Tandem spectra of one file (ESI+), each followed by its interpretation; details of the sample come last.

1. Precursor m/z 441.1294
	409.1031/100 (C21H17N2O7+ loss of CH4O)
	373.0822/77 (C21H13N2O5+ loss of CH8O3)
	423.1189/76 (C22H19N2O7+ loss of H2O)
	441.1296/66 (precursor)
	347.1029/36 (C20H15N2O4+ loss of C2H6O4)
	405.1082/30 (C22H17N2O6+ loss of 2 H2O)
	391.0927/25 (C21H15N2O6+ loss of CH6O2)
	289.0612/21 (C17H9N2O3+)
	345.0872/19 (C20H13N2O4+ loss of C2H8O4)
	263.0818/15 (C16H11N2O2+)
	321.0876/15 (C18H13N2O4+)
	226.0740/10 (C13H10N2O2+•)
	365.1136/9 (C20H17N2O5+ loss of C2H4O3)
	319.1079/7 (C19H15N2O3+)
Interpretation: Ion C22H21N2O8+, likely [M+H]+ of C22H20N2O8; structure open. Estimated probability 0.98. RT = 3.2 min

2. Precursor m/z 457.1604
	407.1239/100 (C22H19N2O6+ loss of CH6O2)
	425.1345/77 (C22H21N2O7+ loss of CH4O)
	389.1135/19 (C22H17N2O5+ loss of CH8O3)
	347.1024/12 (C20H15N2O4+)
	457.1619/12 (precursor)
	421.1411/9
	379.1295/7 (C21H19N2O5+ loss of C2H6O3)
	375.0969/7 (C21H15N2O5+ loss of C2H10O3)
	226.0735/6
	439.1548/5
	301.0976/5
	263.0822/4 (C16H11N2O2+)
	281.0926/4 (C16H13N2O3+)
	361.1201/4
Interpretation: Ion C23H25N2O8+, likely [M+H]+ of C23H24N2O8; structure open. Estimated probability 0.96. RT = 3.2 min

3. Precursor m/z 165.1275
	165.1276/100 (precursor)
	147.1169/72
	119.0856/54 (C9H11+ loss of C2H6O)
	121.1012/46
	107.0856/40 (C8H11+ loss of C3H6O)
	105.0700/37 (C8H9+ loss of C3H8O)
	81.0701/26 (C6H9+ loss of C5H8O)
	123.0805/25 (C8H11O+ loss of C3H6)
	93.0700/25 (C7H9+ loss of C4H8O)
	109.0649/20 (C7H9O+ loss of C4H8)
	95.0856/19 (C7H11+ loss of C4H6O)
	137.0962/14 (C9H13O+ loss of C2H4)
	147.0805/14
	123.1168/13 (C9H15+ loss of C2H2O)
Interpretation: Ion C11H17O+, likely [M+H]+ of C11H16O; structure open. Likely class: Organooxygen compounds. Estimated probability 0.81. RT = 3.2 min.
Candidates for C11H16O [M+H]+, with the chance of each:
  bicyclo[5.3.1]undec-7-en-2-one, O=C1CCCCC2=CCCC1C2, p=10%
  none of these, p=90%

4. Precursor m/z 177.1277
	177.1275/100 (precursor)
	107.0856/53 (C8H11+ loss of C4H6O)
	121.1012/47
	93.0700/36 (C7H9+ loss of C5H8O)
	159.1169/35 (C12H15+ loss of H2O)
	135.1169/28
	131.0856/21 (C10H11+ loss of C2H6O)
	135.0805/19 (C9H11O+ loss of C3H6)
	95.0856/18 (C7H11+ loss of C5H6O)
	69.0339/18 (C4H5O+)
	133.1012/17
	149.1327/15 (C11H17+ loss of CO)
	81.0701/15 (C6H9+ loss of C6H8O)
	119.0856/15 (C9H11+ loss of C3H6O)
Interpretation: Composition C12H17O+; not identified further. Estimated probability 1.00. RT = 3.2 min

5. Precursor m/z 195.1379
	137.0962/100 (C9H13O+ loss of C3H6O)
	135.1169/83
	177.1275/58 (C12H17O+ loss of H2O)
	195.1375/41 (precursor)
	107.0856/39 (C8H11+ loss of C4H8O2)
	95.0856/37 (C7H11+)
	93.0700/29 (C7H9+)
	135.0806/28 (C9H11O+ loss of C3H8O)
	159.1170/27 (C12H15+ loss of 2 H2O)
	121.1012/24
	149.1327/22 (C11H17+ loss of CH2O2)
	81.0701/21 (C6H9+)
	149.0963/20 (C10H13O+ loss of C2H6O)
	177.0916/16
Interpretation: Composition C12H19O2+; not identified further. Estimated probability 1.00. RT = 3.2 min

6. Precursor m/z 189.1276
	189.1275/100 (precursor)
	119.0856/24 (C9H11+ loss of C4H6O)
	147.1169/21
	161.1326/20 (C12H17+ loss of CO)
	105.0700/17 (C8H9+ loss of C5H8O)
	171.1169/17 (C13H15+ loss of H2O)
	133.1013/16
	131.0856/16 (C10H11+ loss of C3H6O)
	174.1041/14 (C12H14O+•)
	147.0805/13 (C10H11O+ loss of C3H6)
	161.0962/12 (C11H13O+ loss of C2H4)
	145.1013/11
	143.0856/10 (C11H11+ loss of C2H6O)
	156.0935/7 (C12H12+•)
Interpretation: Composition C13H17O+; not identified further. Estimated probability 1.00. RT = 3.2 min

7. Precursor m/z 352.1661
	159.0918/100 (C10H11N2+)
	144.0808/42 (C10H10N+)
	104.0707/42
	335.1393/37 (C20H19N2O3+ loss of NH3)
	130.0652/31 (C9H8N+)
	132.0809/22 (C9H10N+)
	170.0602/21 (C11H8NO+)
	120.0809/15 (C8H10N+)
	146.0602/10 (C9H8NO+)
	70.0655/7
	201.1233/4
	86.0964/4
	160.0751/3 (C10H10NO+)
	116.0706/3
Interpretation: C20H21N3O3, [M+H]+: Trp-Phe or an isomer (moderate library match). NC(Cc1c[nH]c2ccccc12)C(=O)NC(Cc1ccccc1)C(=O)O. RT = 3.2 min

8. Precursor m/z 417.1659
	160.0759/100 (C10H10NO+)
	417.1656/58 (precursor)
	229.0974/22 (C13H13N2O2+)
	86.0966/19 (C5H12N+)
	281.0923/17 (C16H13N2O3+)
	185.1647/13
	151.0392/11 (C8H7O3+)
	188.0706/10 (C11H10NO2+)
	132.0809/8 (C9H10N+)
	165.0551/8 (C9H9O3+)
	158.0600/7 (C10H8NO+)
	201.1031/6 (C12H13N2O+)
	205.0977/6 (C11H13N2O2+)
	213.1603/6
Interpretation: Best ion formula, uncertain: C21H25N2O7+. Estimated probability 0.80. RT = 3.2 min

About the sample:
Source given for the study: environmental samples
Acquired on: Q Exactive
Study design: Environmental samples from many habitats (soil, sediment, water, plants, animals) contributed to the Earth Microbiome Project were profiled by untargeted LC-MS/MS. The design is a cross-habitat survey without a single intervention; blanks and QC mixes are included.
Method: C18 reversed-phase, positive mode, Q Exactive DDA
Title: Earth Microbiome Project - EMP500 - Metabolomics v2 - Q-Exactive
